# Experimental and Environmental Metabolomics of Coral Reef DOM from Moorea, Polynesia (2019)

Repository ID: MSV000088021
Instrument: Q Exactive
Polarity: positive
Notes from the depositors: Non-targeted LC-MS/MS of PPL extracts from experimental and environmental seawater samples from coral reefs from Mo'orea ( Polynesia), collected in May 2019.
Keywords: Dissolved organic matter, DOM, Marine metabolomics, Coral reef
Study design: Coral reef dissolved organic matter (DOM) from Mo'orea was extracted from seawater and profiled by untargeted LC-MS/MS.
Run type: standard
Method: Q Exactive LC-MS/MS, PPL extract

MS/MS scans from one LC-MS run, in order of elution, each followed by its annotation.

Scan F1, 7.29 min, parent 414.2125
Main peaks: 199.112 [C14H15O+],213.128 [C15H17O+],227.107 [C15H15O2+],231.102,241.123,245.117,255.138 [C17H19O2+],259.097,259.133,269.118 [C17H17O3+],273.113,273.149 [C17H21O3+],287.128 [C17H19O4+],291.123,301.144 [C18H21O4+],305.139 [C17H21O5+],319.118 [C17H19O6+ loss of C3H13NO2],319.154 [C18H23O5+ loss of C2H9NO3],329.139 [C19H21O5+ loss of CH11NO3],333.133 [C18H21O6+ loss of C2H11NO2],333.170 [C19H25O5+ loss of CH7NO3],347.150 [C19H23O6+ loss of CH9NO2],351.181 [C19H27O6+ loss of CH5NO2],361.165 [C20H25O6+ loss of 2 H2O + NH3],365.121,365.160 [C19H25O7+ loss of CH7NO],379.176 [C20H27O7+ loss of H2O + NH3],397.187 [C20H29O8+ loss of NH3]
Call: Ion C20H32NO8+, likely [M+NH4]+ of C20H28O8; structure open.

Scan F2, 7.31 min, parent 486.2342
Main peaks: 95.049 [C6H7O+],107.086 [C8H11+],109.065 [C7H9O+],119.086 [C9H11+],151.076 [C9H11O2+],173.096 [C12H13O+],181.086 [C10H13O3+],257.117 [C16H17O3+],285.112,285.149,299.128,313.144,317.139,327.123,331.154,341.139 [C20H21O5+],345.133,345.171 [C20H25O5+],359.149 [C20H23O6+],373.165 [C21H25O6+],377.161,387.143,391.176 [C21H27O7+ loss of C2H9NO3],401.158,419.172 [C22H27O8+ loss of CH9NO2],433.185 [C23H29O8+ loss of 2 H2O + NH3],437.187,451.201
Call: Ion formula C23H36NO10+; adduct and structure open.

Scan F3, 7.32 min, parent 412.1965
Main peaks: 171.021,215.108 [C14H15O2+],229.123 [C15H17O2+],243.138 [C16H19O2+],257.117,271.133 [C17H19O3+],275.128 [C16H19O4+],285.112 [C17H17O4+],285.148 [C18H21O3+],289.144 [C17H21O4+],299.128 [C18H19O4+],299.164 [C19H23O3+],303.123 [C17H19O5+],303.159 [C18H23O4+],317.139 [C18H21O5+ loss of C2H9NO3],317.175 [C19H25O4+ loss of CH5NO4],331.154 [C19H23O5+ loss of CH7NO3],331.191,335.149 [C18H23O6+ loss of C2H7NO2],345.133 [C19H21O6+ loss of CH9NO2],345.171,349.165 [C19H25O6+ loss of CH5NO2],359.149 [C20H23O6+ loss of 2 H2O + NH3],359.186,363.144 [C19H23O7+ loss of CH7NO],377.159 [C20H25O7+ loss of H2O + NH3],377.198,395.170 [C20H27O8+ loss of NH3]
Call: Ion C20H30NO8+, likely [M+NH4]+ of C20H26O8; structure open.

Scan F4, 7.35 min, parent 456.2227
Main peaks: 131.070 [C6H11O3+],135.081 [C9H11O+],229.123 [C15H17O2+],241.123 [C16H17O2+],255.102,255.138,269.117,283.133,287.128,301.107,301.144,311.128 [C19H19O4+],315.123,315.160 [C19H23O4+],329.139 [C19H21O5+],343.154 [C20H23O5+],347.149 [C19H23O6+],357.133 [C20H21O6+ loss of C2H13NO3],361.128 [C19H21O7+ loss of C3H13NO2],361.165 [C20H25O6+ loss of C2H9NO3],371.149 [C21H23O6+ loss of CH11NO3],375.181 [C21H27O6+ loss of CH7NO3],379.180,389.160 [C21H25O7+ loss of CH9NO2],403.172,407.132,407.171 [C21H27O8+ loss of CH7NO],421.186 [C22H29O8+ loss of H2O + NH3]
Call: Ion C22H34NO9+, likely [M+NH4]+ of C22H30O9; structure open.

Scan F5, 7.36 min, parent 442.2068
Main peaks: 117.091 [C6H13O2+],227.108 [C15H15O2+],241.123 [C16H17O2+],255.102,259.134 [C16H19O3+],269.118,273.113,287.129,297.113 [C18H17O4+],301.145 [C18H21O4+],305.140,315.124 [C18H19O5+],315.160 [C19H23O4+],329.139 [C19H21O5+],329.176,333.134 [C18H21O6+],347.150 [C19H23O6+ loss of C2H9NO3],357.134 [C20H21O6+ loss of CH11NO3],361.166,365.161,375.145 [C20H23O7+ loss of CH9NO2],375.183,379.176 [C20H27O7+ loss of CH5NO2],389.197,393.156 [C20H25O8+ loss of CH7NO],407.171 [C21H27O8+ loss of H2O + NH3],407.210,425.179
Call: Ion C21H32NO9+, likely [M+NH4]+ of C21H28O9; structure open.

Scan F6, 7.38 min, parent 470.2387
Main peaks: 109.065 [C7H9O+],119.086 [C9H11+],229.123 [C15H17O2+],241.123 [C16H17O2+],255.102 [C16H15O3+],283.133,297.149,301.144,315.123,315.159,325.144 [C20H21O4+],329.138,329.176 [C20H25O4+],343.117,343.155 [C20H23O5+],357.133 [C20H21O6+],357.171 [C21H25O5+],361.128,375.144 [C20H23O7+ loss of C3H13NO2],375.182 [C21H27O6+ loss of C2H9NO3],385.166 [C22H25O6+ loss of CH11NO3],403.137,403.177 [C22H27O7+ loss of CH9NO2],417.192 [C23H29O7+ loss of 2 H2O + NH3],421.149,421.189,435.161,435.212
Call: Ion C23H36NO9+, likely [M+NH4]+ of C23H32O9; structure open.

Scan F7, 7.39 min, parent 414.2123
Main peaks: 173.096 [C12H13O+],199.112 [C14H15O+],217.123 [C14H17O2+],227.108 [C15H15O2+],241.123,245.118,259.133,269.118 [C17H17O3+],273.113,273.149 [C17H21O3+],277.108,287.128 [C17H19O4+],301.144 [C18H21O4+],305.139 [C17H21O5+],315.123 [C18H19O5+ loss of C2H13NO3],319.118 [C17H19O6+ loss of C3H13NO2],319.155 [C18H23O5+ loss of C2H9NO3],329.138 [C19H21O5+ loss of CH11NO3],333.133 [C18H21O6+ loss of C2H11NO2],333.170 [C19H25O5+ loss of CH7NO3],337.165 [C18H25O6+ loss of C2H7NO2],347.150 [C19H23O6+ loss of CH9NO2],351.181 [C19H27O6+ loss of CH5NO2],361.165 [C20H25O6+ loss of 2 H2O + NH3],365.122,365.160 [C19H25O7+ loss of CH7NO],379.176 [C20H27O7+ loss of H2O + NH3],397.187 [C20H29O8+ loss of NH3]
Call: Ion C20H32NO8+, likely [M+NH4]+ of C20H28O8; structure open.

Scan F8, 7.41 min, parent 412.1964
Main peaks: 215.107 [C14H15O2+],229.123 [C15H17O2+],239.108,243.103,243.139 [C16H19O2+],257.118,271.134 [C17H19O3+],285.113 [C17H17O4+],285.150 [C18H21O3+],289.145 [C17H21O4+],299.129 [C18H19O4+],299.166,303.124 [C17H19O5+],303.160 [C18H23O4+],317.140 [C18H21O5+ loss of C2H9NO3],317.176 [C19H25O4+ loss of CH5NO4],327.161,331.155 [C19H23O5+ loss of CH7NO3],335.150 [C18H23O6+ loss of C2H7NO2],345.134 [C19H21O6+ loss of CH9NO2],345.171,349.166 [C19H25O6+ loss of CH5NO2],359.187,363.145 [C19H23O7+ loss of CH7NO],363.182,377.160 [C20H25O7+ loss of H2O + NH3],377.199,395.171 [C20H27O8+ loss of NH3]
Call: Ion C20H30NO8+, likely [M+NH4]+ of C20H26O8; structure open.
